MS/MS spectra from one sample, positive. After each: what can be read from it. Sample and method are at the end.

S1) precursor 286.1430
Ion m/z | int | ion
55.0547 | 2 | 
67.0545 | 2 | 
69.0702 | 6 | C5H9+
81.0702 | 4 | 
83.0856 | 2 | 
84.0811 | 3 | C5H10N+ tetrahydropyridinium (piperidine type)
86.0965 | 3 | C5H12N+ from *N1CCCCC1
93.0700 | 2 | 
95.0855 | 4 | 
97.0647 | 2 | 
97.1012 | 2 | 
107.0855 | 3 | 
109.1012 | 2 | 
112.0758 | 5 | C6H10NO+ from *C(=O)N1CCCCC1
115.0541 | 4 | C9H7+ (C8H13NO3 lost)
121.1012 | 2 | 
135.0441 | 19 | C8H7O2+ (C9H13NO lost)
135.1168 | 2 | 
143.0492 | 5 | C10H7O+ (C7H13NO2 lost)
149.0599 | 2 | 
159.0440 | 2 | C10H7O2+ (C7H13NO lost)
171.0442 | 5 | C11H7O2+ (C6H13NO lost)
173.0600 | 5 | C11H9O2+ from *C=CC=Cc1ccc2c(c1)OCO2
201.0546 | 100 | C12H9O3+ from *C(=O)C=CC=Cc1ccc2c(c1)OCO2
202.0580 | 5 | 
286.1435 | 59 | precursor
ID: Level 2: Piperine | C17H19NO3 | [M+H]+ | O=C(C=CC=Cc1ccc2c(c1)OCO2)N1CCCCC1. RT 321 s.

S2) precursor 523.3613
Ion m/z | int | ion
55.0184 | 24 | C3H3O+
55.0547 | 32 | C4H7+
67.0546 | 35 | C5H7+
69.0702 | 92 | C5H9+
71.0494 | 28 | C4H7O+
79.0544 | 33 | C6H7+
81.0701 | 100 | C6H9+
83.0857 | 44 | C6H11+
85.0649 | 25 | C5H9O+
89.0598 | 51 | 
91.0541 | 25 | C7H7+
93.0698 | 47 | C7H9+
95.0854 | 80 | C7H11+
97.0649 | 26 | C6H9O+
99.0804 | 34 | C6H11O+
105.0699 | 30 | C8H9+
107.0856 | 48 | C8H11+
109.1013 | 50 | C8H13+
119.0855 | 43 | C9H11+
121.0645 | 42 | C8H9O+
121.1012 | 46 | C9H13+
123.1165 | 24 | C9H15+
125.0961 | 35 | C8H13O+
131.0856 | 39 | C10H11+
133.0859 | 24 | 
133.1012 | 30 | C10H13+
135.0806 | 47 | C9H11O+
139.1121 | 39 | C9H15O+
145.1010 | 36 | C11H13+
147.1170 | 35 | C11H15+
159.1167 | 30 | C12H15+
161.1325 | 26 | C12H17+
201.1272 | 25 | C14H17O+
219.1379 | 28 | C14H19O2+
331.2265 | 38 | C21H31O3+ (C9H20O4 lost)
447.3477 | 25 | C28H47O4+ (C2H4O3 lost)
ID: Ion formula probably C30H51O7+. Another ion of the same compound would help confirm this. RT 322 s.

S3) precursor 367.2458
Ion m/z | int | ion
69.0702 | 6 | C5H9+
71.0858 | 2 | C5H11+
75.0440 | 2 | C3H7O2+
81.0337 | 2 | C5H5O+
81.0702 | 5 | C6H9+
83.0856 | 6 | C6H11+
85.0285 | 4 | C4H5O2+
89.0598 | 7 | 
93.0699 | 2 | C7H9+
95.0491 | 6 | C6H7O+
95.0855 | 7 | C7H11+
97.1012 | 3 | C7H13+
99.0441 | 7 | C5H7O2+
105.0702 | 2 | C8H9+
107.0855 | 6 | C8H11+
109.0282 | 2 | C6H5O2+
109.1012 | 5 | C8H13+
111.1170 | 2 | C8H15+
113.0596 | 2 | C6H9O2+
119.0857 | 2 | C9H11+
121.1011 | 2 | C9H13+
123.0054 | 2 | C4H4NaO3+
125.0598 | 4 | C7H9O2+
133.0863 | 2 | 
133.1012 | 2 | C10H13+
141.0549 | 5 | C7H9O3+
141.0911 | 2 | C8H13O2+
149.0598 | 5 | C9H9O2+
151.0968 | 7 | C6H15O4+
155.0700 | 13 | C8H11O3+
195.1000 | 2 | C9H16NaO3+ (C10H20O2 lost)
275.1989 | 2 | C16H28NaO2+ (C3H8O3 lost)
307.2236 | 24 | C17H32NaO3+ (C2H4O2 lost)
313.2151 | 2 | 
331.2268 | 4 | 
367.2463 | 100 | precursor
ID: Likely formula C19H36O5 ([M+Na]+, ion C19H36NaO5+). Class: Fatty Acyls. Another ion of the same compound would help confirm this. RT 322 s.

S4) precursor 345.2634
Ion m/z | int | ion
55.0547 | 18 | C4H7+
57.0704 | 11 | C4H9+
67.0546 | 58 | C5H7+
69.0703 | 25 | C5H9+
71.0493 | 16 | C4H7O+
79.0544 | 30 | C6H7+
81.0700 | 93 | C6H9+
83.0857 | 28 | C6H11+
87.0442 | 40 | 
91.0543 | 11 | C7H7+
93.0699 | 53 | C7H9+
95.0856 | 100 | C7H11+
97.0650 | 14 | C6H9O+
97.1013 | 21 | C7H13+
105.0699 | 13 | C8H9+
107.0855 | 43 | C8H11+
109.1012 | 69 | C8H13+
111.0804 | 13 | C7H11O+
119.0856 | 18 | C9H11+
121.1012 | 75 | C9H13+
123.1170 | 20 | C9H15+
125.0962 | 15 | C8H13O+
133.1012 | 15 | 
135.1168 | 70 | C10H15+
139.1117 | 34 | C9H15O+
141.0548 | 13 | 
141.0908 | 20 | C8H13O2+
147.1168 | 15 | C11H15+ (C8H22O5 lost)
149.1326 | 35 | C11H17+ (C8H20O5 lost)
155.0709 | 14 | 
161.1327 | 14 | 
175.1483 | 11 | 
231.2104 | 12 | 
267.2327 | 15 | 
291.1954 | 17 | 
293.2104 | 16 | 
ID: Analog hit: FA 18:1;O2 | [M+H]+ | delta +30.0106 | +CH2O. That gives C19H36O5 ([M+H]+). Treat the relationship as a lead only. RT 323 s.

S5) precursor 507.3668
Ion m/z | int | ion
55.0183 | 23 | C3H3O+
67.0546 | 43 | C5H7+
69.0702 | 81 | C5H9+
79.0543 | 26 | C6H7+
81.0700 | 100 | C6H9+
83.0856 | 27 | C6H11+
85.0652 | 35 | C5H9O+
89.0598 | 24 | 
91.0542 | 23 | C7H7+
93.0700 | 52 | C7H9+
95.0855 | 77 | C7H11+
97.0647 | 24 | C6H9O+
97.1011 | 23 | C7H13+
99.0804 | 56 | C6H11O+
105.0699 | 25 | C8H9+
107.0855 | 54 | C8H11+
109.1011 | 49 | C8H13+
119.0858 | 43 | C9H11+
121.1014 | 48 | C9H13+
123.1167 | 25 | C9H15+
125.0961 | 32 | C8H13O+
131.0856 | 38 | C10H11+
133.1012 | 56 | C10H13+
135.1165 | 30 | C10H15+
139.1118 | 48 | C9H15O+
145.1012 | 36 | C11H13+
147.0804 | 22 | C10H11O+
147.1167 | 36 | C11H15+
149.0961 | 23 | C10H13O+
157.1012 | 25 | C12H13+
159.1169 | 31 | C12H15+
161.1325 | 47 | C12H17+
183.1171 | 25 | C14H15+
185.1324 | 28 | C14H17+
187.1482 | 24 | C14H19+
221.1536 | 29 | C14H21O2+
ID: Ion formula C30H51O6+; adduct and structure open. RT 323 s.

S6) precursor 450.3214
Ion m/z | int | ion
59.0608 | 11 | 
67.0545 | 15 | C5H7+
69.0702 | 17 | C5H9+
79.0544 | 13 | C6H7+
81.0700 | 48 | C6H9+
83.0857 | 18 | C6H11+
93.0699 | 21 | C7H9+
95.0855 | 32 | C7H11+
97.1012 | 11 | C7H13+
99.0804 | 10 | C6H11O+
105.0700 | 13 | C8H9+
107.0854 | 18 | C8H11+
109.1011 | 26 | C8H13+
119.0856 | 16 | C9H11+
121.1012 | 21 | C9H13+
131.0858 | 12 | C10H11+
133.1010 | 18 | C10H13+
135.0807 | 13 | C9H11O+
135.1170 | 17 | C10H15+
145.1012 | 47 | C11H13+
147.1169 | 11 | C11H15+
149.1326 | 22 | C11H17+
159.1167 | 16 | C12H15+
161.1328 | 11 | C12H17+
199.1485 | 13 | C15H19+
201.1640 | 11 | C15H21+
213.1642 | 11 | C16H21+
215.1792 | 11 | C16H23+
309.2572 | 100 | C23H33+ (C3H11NO5 lost)
310.2609 | 10 | 
319.2430 | 12 | C24H31+ (C2H13NO5 lost)
337.2518 | 30 | C24H33O+ (C2H11NO4 lost)
355.2633 | 94 | C24H35O2+ (C2H9NO3 lost)
356.2668 | 12 | 
373.2740 | 81 | C24H37O3+ (C2H7NO2 lost)
391.2856 | 22 | C24H39O4+ (C2H5NO lost)
ID: Ion formula C26H44NO5+; adduct and structure open. Class: Steroids and steroid derivatives. RT 324 s.

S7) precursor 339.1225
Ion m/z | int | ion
68.9974 | 2 | C3HO2+
81.0701 | 2 | 
91.0541 | 2 | 
93.0700 | 2 | 
95.0855 | 2 | 
107.0491 | 3 | C7H7O+
107.0856 | 2 | 
109.1013 | 2 | 
117.0335 | 2 | C8H5O+
119.0491 | 6 | C8H7O+ from *C=Cc1ccc(O)cc1
121.0649 | 5 | C8H9O+ from *C=Cc1ccc(O)cc1
131.0491 | 16 | C9H7O+
136.0518 | 2 | 
137.0597 | 6 | C8H9O2+
145.0285 | 20 | C9H5O2+ (C11H14O3 lost)
145.0648 | 3 | C10H9O+ (C10H10O4 lost)
147.0441 | 100 | C9H7O2+ coumaroyl acylium
148.0473 | 4 | 
149.0597 | 2 | C9H9O2+ (C11H10O3 lost)
151.0390 | 5 | C8H7O3+ (C12H12O2 lost)
151.0752 | 8 | C9H11O2+ (C11H8O3 lost)
161.0597 | 6 | C10H9O2+ from *CC(=O)C=Cc1ccc(O)cc1
175.0754 | 8 | C11H11O2+ (C9H8O3 lost)
177.0547 | 77 | C10H9O3+ feruloyl acylium
178.0580 | 3 | 
189.0549 | 4 | C11H9O3+ (C9H10O2 lost)
195.0806 | 5 | C14H11O+ (C6H8O4 lost)
219.0656 | 4 | C12H11O4+ from *C(=O)CC(=O)C=Cc1ccc(O)c(OC)c1
223.0755 | 25 | C15H11O2+ (C5H8O3 lost)
224.0798 | 2 | 
229.0862 | 3 | C14H13O3+ (C6H6O2 lost)
245.0808 | 5 | 
255.1014 | 67 | C16H15O3+ (C4H4O2 lost)
256.1046 | 5 | 
269.1170 | 3 | C17H17O3+ (C3H2O2 lost)
339.1232 | 14 | precursor
ID: Demethoxycurcumin, C20H18O5, [M+H]+, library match (level 2). SMILES COc1cc(C=CC(=O)CC(=O)C=Cc2ccc(O)cc2)ccc1O. RT 325 s.

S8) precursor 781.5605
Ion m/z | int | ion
81.0701 | 3 | 
95.0855 | 4 | 
105.0701 | 3 | 
107.0854 | 4 | 
109.1012 | 4 | C8H13+
121.1012 | 3 | 
133.1011 | 3 | 
135.1174 | 3 | 
145.1012 | 30 | C11H13+
147.1168 | 4 | C11H15+
149.1325 | 13 | C11H17+
159.1169 | 4 | C12H15+
161.1324 | 4 | C12H17+
163.1481 | 3 | 
199.1479 | 6 | C15H19+
201.1636 | 6 | C15H21+
213.1636 | 5 | C16H21+
215.1797 | 10 | C16H23+
227.1442 | 2 | 
227.1788 | 4 | 
229.1592 | 2 | 
245.1534 | 5 | C16H21O2+
255.1741 | 4 | 
259.1693 | 3 | 
309.2570 | 100 | C23H33+
310.2600 | 12 | 
319.2423 | 7 | C24H31+
327.2684 | 4 | 
337.2523 | 29 | C24H33O+
338.2547 | 3 | 
355.2634 | 89 | C24H35O2+
356.2667 | 9 | 
373.2739 | 99 | C24H37O3+
374.2775 | 10 | 
391.2843 | 28 | C24H39O4+
392.2866 | 4 | 
ID: Ion formula C48H77O8+; adduct and structure open. Class: Steroids and steroid derivatives. RT 325 s.

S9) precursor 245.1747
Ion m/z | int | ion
55.0547 | 17 | C4H7+ (C9H18O4 lost)
57.0704 | 11 | C4H9+ (C9H16O4 lost)
67.0546 | 9 | C5H7+ (C8H18O4 lost)
69.0340 | 6 | C4H5O+ (C9H20O3 lost)
69.0703 | 7 | C5H9+ (C8H16O4 lost)
73.0650 | 2 | 
79.0544 | 6 | C6H7+ (C7H18O4 lost)
81.0701 | 10 | C6H9+ (C7H16O4 lost)
83.0856 | 28 | C6H11+ (C7H14O4 lost)
85.0649 | 3 | 
91.0543 | 2 | 
93.0698 | 8 | C7H9+ (C6H16O4 lost)
95.0493 | 2 | 
95.0857 | 3 | 
97.1012 | 65 | C7H13+ (C6H12O4 lost)
98.1046 | 2 | 
105.0696 | 2 | 
107.0856 | 24 | C8H11+ (C5H14O4 lost)
109.1012 | 8 | C8H13+ (C5H12O4 lost)
111.0806 | 6 | C7H11O+ (C6H14O3 lost)
125.0961 | 100 | C8H13O+ (C5H12O3 lost)
126.0998 | 2 | 
127.0751 | 2 | 
135.0805 | 12 | 
135.1168 | 3 | 
143.1067 | 16 | C8H15O2+ (C5H10O2 lost)
153.0909 | 16 | 
171.1017 | 15 | C9H15O3+ (C4H10O lost)
171.1149 | 2 | 
189.1121 | 74 | C9H17O4+ (C4H8 lost)
190.1157 | 3 | 
191.1795 | 2 | 
199.1476 | 3 | 
202.1033 | 7 | 
224.1240 | 2 | 
245.1745 | 13 | precursor
ID: Likely formula C13H24O4 ([M+H]+, ion C13H25O4+). Class: Fatty Acyls. RT 326 s.
Possible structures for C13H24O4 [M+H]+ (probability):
  0.16 9-butoxy-9-oxononanoic acid, CCCCOC(=O)CCCCCCCC(=O)O (in silico)
  0.84 other

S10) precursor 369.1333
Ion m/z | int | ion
68.9974 | 1 | 
117.0334 | 3 | C8H5O+
136.0518 | 3 | 
137.0598 | 4 | C8H9O2+
145.0284 | 33 | C9H5O2+
146.0315 | 1 | 
149.0596 | 2 | 
151.0391 | 5 | C8H7O3+
151.0753 | 12 | C9H11O2+
161.0597 | 23 | C10H9O2+
162.0632 | 1 | 
175.0754 | 13 | C11H11O2+ (C10H10O4 lost)
177.0546 | 100 | C10H9O3+ (C11H12O3 lost)
178.0579 | 5 | 
180.9895 | 2 | 
181.9928 | 1 | 
203.0701 | 2 | C12H11O3+ (C9H10O3 lost)
213.0546 | 3 | C13H9O3+ (C8H12O3 lost)
219.0652 | 5 | C12H11O4+ (C9H10O2 lost)
221.0601 | 2 | C15H9O2+ (C6H12O4 lost)
225.0909 | 4 | C15H13O2+ (C6H8O4 lost)
245.0806 | 5 | C14H13O4+ (C7H8O2 lost)
253.0856 | 14 | C16H13O3+ (C5H8O3 lost)
254.0900 | 2 | 
259.0964 | 2 | C15H15O4+ (C6H6O2 lost)
285.1115 | 33 | C17H17O4+ (C4H4O2 lost)
286.1151 | 3 | 
299.1266 | 1 | C18H19O4+ (C3H2O2 lost)
369.1333 | 4 | precursor
ID: [M+H]+ of curcumin (C21H20O6); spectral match. COc1cc(C=CC(=O)CC(=O)C=Cc2ccc(O)c(OC)c2)ccc1O The spectrum does not separate it from COc1cc(C=CC(=O)C=C(O)C=Cc2ccc(O)c(OC)c2)ccc1O. RT 327 s.

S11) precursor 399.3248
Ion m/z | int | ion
55.0547 | 19 | C4H7+
67.0546 | 48 | C5H7+
69.0702 | 23 | C5H9+
79.0545 | 22 | C6H7+
81.0700 | 57 | C6H9+
83.0857 | 24 | C6H11+
93.0698 | 40 | C7H9+
95.0854 | 58 | C7H11+
97.1010 | 40 | C7H13+
105.0699 | 21 | C8H9+
107.0855 | 40 | C8H11+
109.1012 | 100 | C8H13+
119.0855 | 39 | C9H11+
121.1015 | 33 | C9H13+
125.0961 | 48 | C8H13O+
131.0856 | 25 | C10H11+
133.1012 | 28 | C10H13+
135.1165 | 24 | C10H15+
145.1013 | 25 | C11H13+
147.1168 | 32 | C11H15+
149.0599 | 22 | C9H9O2+
149.1326 | 24 | C11H17+
157.1011 | 11 | C12H13+
159.1168 | 32 | C12H15+
161.1321 | 20 | C12H17+
171.1167 | 11 | C13H15+
173.1323 | 12 | C13H17+
175.1486 | 19 | C13H19+
185.1323 | 18 | C14H17+
189.1119 | 27 | 
227.1274 | 18 | 
253.1961 | 18 | C19H25+ (C8H18O2 lost)
255.2105 | 12 | C19H27+ (C8H16O2 lost)
363.3048 | 23 | C27H39+ (2 H2O lost)
381.3167 | 47 | C27H41O+ (H2O lost)
399.3224 | 49 | precursor
ID: Ion formula C27H43O2+; adduct and structure open. Class: Steroids and steroid derivatives. RT 328 s.

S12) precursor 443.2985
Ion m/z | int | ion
55.0547 | 27 | C4H7+
67.0547 | 30 | C5H7+
69.0704 | 31 | C5H9+
79.0545 | 25 | C6H7+
81.0700 | 57 | C6H9+
83.0856 | 41 | C6H11+
85.0649 | 25 | C5H9O+
93.0698 | 34 | C7H9+
95.0856 | 66 | C7H11+
97.0649 | 23 | C6H9O+
97.1012 | 47 | C7H13+
99.0441 | 29 | C5H7O2+
105.0700 | 25 | C8H9+
107.0854 | 57 | C8H11+
109.1012 | 50 | C8H13+
119.0854 | 34 | C9H11+
121.0648 | 26 | C8H9O+
121.1013 | 38 | C9H13+
125.0962 | 55 | C8H13O+
131.0854 | 26 | C10H11+
133.1016 | 43 | C10H13+
135.0804 | 41 | C9H11O+
135.1170 | 30 | C10H15+
147.1171 | 32 | C11H15+
149.0962 | 56 | C10H13O+
151.0757 | 24 | C9H11O2+
165.0910 | 28 | C10H13O2+
173.1324 | 24 | C13H17+
175.1119 | 27 | C12H15O+
193.1227 | 28 | C12H17O2+
219.1380 | 30 | C14H19O2+
273.1848 | 25 | 
353.2478 | 66 | C24H33O2+ (H10O5 lost)
371.2587 | 94 | C24H35O3+ (H8O4 lost)
389.2690 | 100 | C24H37O4+ (3 H2O lost)
407.2781 | 55 | C24H39O5+ (2 H2O lost)
ID: Formula only (level 4): C24H42O7, [M+H]+. RT 328 s.

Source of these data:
Organism: Homo sapiens
Instrument: Q Exactive
Sample metadata: method: C18 RP-UHPLC Q Exactive positive; material: feces; dose: 20 mg feces
Data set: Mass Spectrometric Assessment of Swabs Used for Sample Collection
